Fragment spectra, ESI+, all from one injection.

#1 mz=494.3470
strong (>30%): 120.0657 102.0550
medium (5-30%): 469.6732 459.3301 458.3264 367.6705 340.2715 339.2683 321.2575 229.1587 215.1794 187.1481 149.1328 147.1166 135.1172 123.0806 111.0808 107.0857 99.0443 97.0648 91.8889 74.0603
Ion C28H48NO6+, likely [M+H]+ of C28H47NO6; structure open. Estimated probability 0.94. It comes off at 4.4 min.
Annotated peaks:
458.3264 C28H44NO4+ loss of 2 H2O
229.1587 C16H21O+
215.1794 C16H23+
187.1481 C14H19+
149.1328 C11H17+
147.1166 C11H15+
135.1172 C10H15+
123.0806 C8H11O+
120.0657 C4H10NO3+
111.0808 C7H11O+
107.0857 C8H11+
102.0550 C4H8NO2+
99.0443 C5H7O2+
97.0648 C6H9O+
74.0603 C3H8NO+
Possible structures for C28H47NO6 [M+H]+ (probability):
CC(O)C(NC(=O)CCC(C)C1CCC2C3C(O)CC4CCCCC4(C)C3CC(O)C12C)C(=O)O (in silico) (0.06)
Thr-DCA, CC(O)C(NC(=O)CCC(C)C1CCC2C3CCC4CC(O)CCC4(C)C3CC(O)C12C)C(=O)O (0.06)
something else (0.88)

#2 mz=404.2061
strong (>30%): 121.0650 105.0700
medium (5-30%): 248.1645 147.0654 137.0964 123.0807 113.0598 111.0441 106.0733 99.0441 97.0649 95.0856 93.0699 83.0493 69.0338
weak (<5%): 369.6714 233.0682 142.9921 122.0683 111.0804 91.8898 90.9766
Ion C22H30NO6+, likely [M+NH4]+ of C22H26O6; structure open. Estimated probability 0.92. It comes off at 4.4 min.
Annotated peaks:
248.1645 C15H22NO2+
147.0654 C6H11O4+
137.0964 C9H13O+
123.0807 C8H11O+
121.0650 C8H9O+
113.0598 C6H9O2+
111.0804 C7H11O+
111.0441 C6H7O2+
105.0700 C8H9+
99.0441 C5H7O2+
97.0649 C6H9O+
95.0856 C7H11+
93.0699 C7H9+
83.0493 C5H7O+
69.0338 C4H5O+
Possible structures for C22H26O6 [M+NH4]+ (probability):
Cc1ccc(C2OC3COC(c4ccc(C)cc4)OC3C(C(O)CO)O2)cc1 (0.47)
Cc1ccc(C2OCC(C(O)C(O)C3COC(c4ccc(C)cc4)O3)O2)cc1 (0.09)
Cc1ccccc1C1OC2COC(c3ccccc3C)OC2C(C(O)CO)O1 (0.04)
Cc1ccc(C2OCC(C3OC(c4ccc(C)cc4)OC3C(O)CO)O2)cc1 (0.03)
something else (0.37)

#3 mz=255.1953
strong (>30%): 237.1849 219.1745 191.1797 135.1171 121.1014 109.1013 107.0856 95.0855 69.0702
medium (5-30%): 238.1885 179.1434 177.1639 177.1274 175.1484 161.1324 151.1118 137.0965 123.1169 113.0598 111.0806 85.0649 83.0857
Composition C15H27O3+; not identified further. Estimated probability 1.00. It comes off at 4.6 min.
Annotated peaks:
237.1849 C15H25O2+ loss of H2O
219.1745 C15H23O+ loss of 2 H2O
191.1797 C14H23+ loss of CH2O2 + H2O
179.1434 C12H19O+ loss of C3H8O2
177.1639 C13H21+ loss of C2H6O3
177.1274 C12H17O+ loss of C3H10O2
175.1484 C13H19+ loss of C2H8O3
161.1324 C12H17+ loss of C3H10O3
151.1118 C10H15O+
137.0965 C9H13O+
135.1171 C10H15+
123.1169 C9H15+
121.1014 C9H13+
113.0598 C6H9O2+
111.0806 C7H11O+
109.1013 C8H13+
107.0856 C8H11+
95.0855 C7H11+
85.0649 C5H9O+
83.0857 C6H11+
69.0702 C5H9+

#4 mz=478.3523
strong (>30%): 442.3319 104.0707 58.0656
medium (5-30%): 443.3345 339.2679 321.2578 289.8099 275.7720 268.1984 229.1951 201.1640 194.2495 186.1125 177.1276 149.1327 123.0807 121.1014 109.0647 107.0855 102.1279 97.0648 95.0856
Ion C28H48NO5+, likely [M+H]+ of C28H47NO5; structure open. Class: Steroids and steroid derivatives. Estimated probability 0.81. It comes off at 4.6 min.
Annotated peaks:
442.3319 C28H44NO3+ loss of 2 H2O
229.1951 C17H25+
201.1640 C15H21+
186.1125 C9H16NO3+
177.1276 C12H17O+
149.1327 C11H17+
123.0807 C8H11O+
121.1014 C9H13+
109.0647 C7H9O+
107.0855 C8H11+
104.0707 C4H10NO2+
102.1279 C6H16N+
97.0648 C6H9O+
95.0856 C7H11+
58.0656 C3H8N+
Possible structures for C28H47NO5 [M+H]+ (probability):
CCC(NC(=O)CCC(C)C1CCC2C3C(O)CC4CC(O)CCC4(C)C3CCC12C)C(=O)O (in silico) (0.04)
CCOC(=O)CNC(=O)CCC(C)C1CCC2C3CCC4CC(O)CCC4(C)C3CC(O)C12C (0.03)
CCOC(=O)CNC(=O)CCC(C)C1CCC2C3C(O)CC4CC(O)CCC4(C)C3CCC12C (0.03)
CCC(NC(=O)CCC(C)C1CCC2C3CC(O)C4CC(O)CCC4(C)C3CCC12C)C(=O)O (in silico) (0.03)
something else (0.87)

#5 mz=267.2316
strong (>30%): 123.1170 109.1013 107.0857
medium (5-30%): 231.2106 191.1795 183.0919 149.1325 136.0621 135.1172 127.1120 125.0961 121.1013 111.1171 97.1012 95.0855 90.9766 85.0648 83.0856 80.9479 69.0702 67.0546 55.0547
Ion C17H31O2+, likely [M+H]+ of C17H30O2; structure open. Estimated probability 0.78. It comes off at 4.7 min.
Annotated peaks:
231.2106 C17H27+ loss of 2 H2O
191.1795 C14H23+ loss of C3H8O2
149.1325 C11H17+
135.1172 C10H15+
127.1120 C8H15O+
125.0961 C8H13O+
123.1170 C9H15+
121.1013 C9H13+
111.1171 C8H15+
109.1013 C8H13+
107.0857 C8H11+
97.1012 C7H13+
95.0855 C7H11+
85.0648 C5H9O+
83.0856 C6H11+
69.0702 C5H9+
67.0546 C5H7+
55.0547 C4H7+

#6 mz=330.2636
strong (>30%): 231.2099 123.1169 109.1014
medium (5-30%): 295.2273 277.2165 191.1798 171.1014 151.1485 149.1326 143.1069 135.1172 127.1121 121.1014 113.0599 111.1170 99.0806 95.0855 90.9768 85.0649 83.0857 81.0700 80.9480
Ion C18H36NO4+, likely [M+NH4]+ of C18H32O4; structure open. Estimated probability 0.94. It comes off at 4.7 min.
Annotated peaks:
295.2273 C18H31O3+ loss of H2O + NH3
277.2165 C18H29O2+ loss of 2 H2O + NH3
231.2099 C17H27+ loss of CH9NO4
171.1014 C9H15O3+
151.1485 C11H19+
149.1326 C11H17+
143.1069 C8H15O2+
135.1172 C10H15+
127.1121 C8H15O+
123.1169 C9H15+
121.1014 C9H13+
113.0599 C6H9O2+
111.1170 C8H15+
109.1014 C8H13+
99.0806 C6H11O+
95.0855 C7H11+
85.0649 C5H9O+
83.0857 C6H11+
81.0700 C6H9+

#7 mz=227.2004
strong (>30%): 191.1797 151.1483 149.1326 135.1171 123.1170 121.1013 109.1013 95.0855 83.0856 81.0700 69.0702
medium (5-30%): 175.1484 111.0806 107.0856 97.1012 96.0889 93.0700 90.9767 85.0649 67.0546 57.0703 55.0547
Ion C14H27O2+, likely [M+H]+ of C14H26O2; structure open. Estimated probability 0.95. It comes off at 4.8 min.
Annotated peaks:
191.1797 C14H23+ loss of 2 H2O
175.1484 C13H19+ loss of CH8O2
151.1483 C11H19+ loss of C3H8O2
149.1326 C11H17+ loss of C3H10O2
123.1170 C9H15+
121.1013 C9H13+
111.0806 C7H11O+
109.1013 C8H13+
107.0856 C8H11+
97.1012 C7H13+
95.0855 C7H11+
93.0700 C7H9+
85.0649 C5H9O+
83.0856 C6H11+
81.0700 C6H9+
69.0702 C5H9+
67.0546 C5H7+
57.0703 C4H9+
55.0547 C4H7+

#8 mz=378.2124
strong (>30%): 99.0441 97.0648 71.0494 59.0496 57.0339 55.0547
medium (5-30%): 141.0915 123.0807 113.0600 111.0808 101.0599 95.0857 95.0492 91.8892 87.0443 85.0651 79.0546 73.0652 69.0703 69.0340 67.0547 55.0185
Composition C17H32NO8+; not identified further. Estimated probability 0.91. It comes off at 4.9 min.
Annotated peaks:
141.0915 C8H13O2+
123.0807 C8H11O+
113.0600 C6H9O2+
111.0808 C7H11O+
101.0599 C5H9O2+
99.0441 C5H7O2+
97.0648 C6H9O+
95.0857 C7H11+
95.0492 C6H7O+
87.0443 C4H7O2+
85.0651 C5H9O+
79.0546 C6H7+
73.0652 C4H9O+
71.0494 C4H7O+
69.0703 C5H9+
69.0340 C4H5O+
67.0547 C5H7+
59.0496 C3H7O+
57.0339 C3H5O+
55.0547 C4H7+
55.0185 C3H3O+
Possible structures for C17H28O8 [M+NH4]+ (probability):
C(OCC(COCC1CO1)(COCC1CO1)COCC1CO1)C1CO1 (0.23)
something else (0.77)

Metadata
Species: Clostridium sordelli
Acquired on: Q Exactive
Preparation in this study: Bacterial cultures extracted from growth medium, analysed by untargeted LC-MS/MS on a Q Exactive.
This injection: treatment: bile acids added; time: 72 h; material: bacterial culture; strain: G001950115 | Paraclostridium sordellii A032
Study: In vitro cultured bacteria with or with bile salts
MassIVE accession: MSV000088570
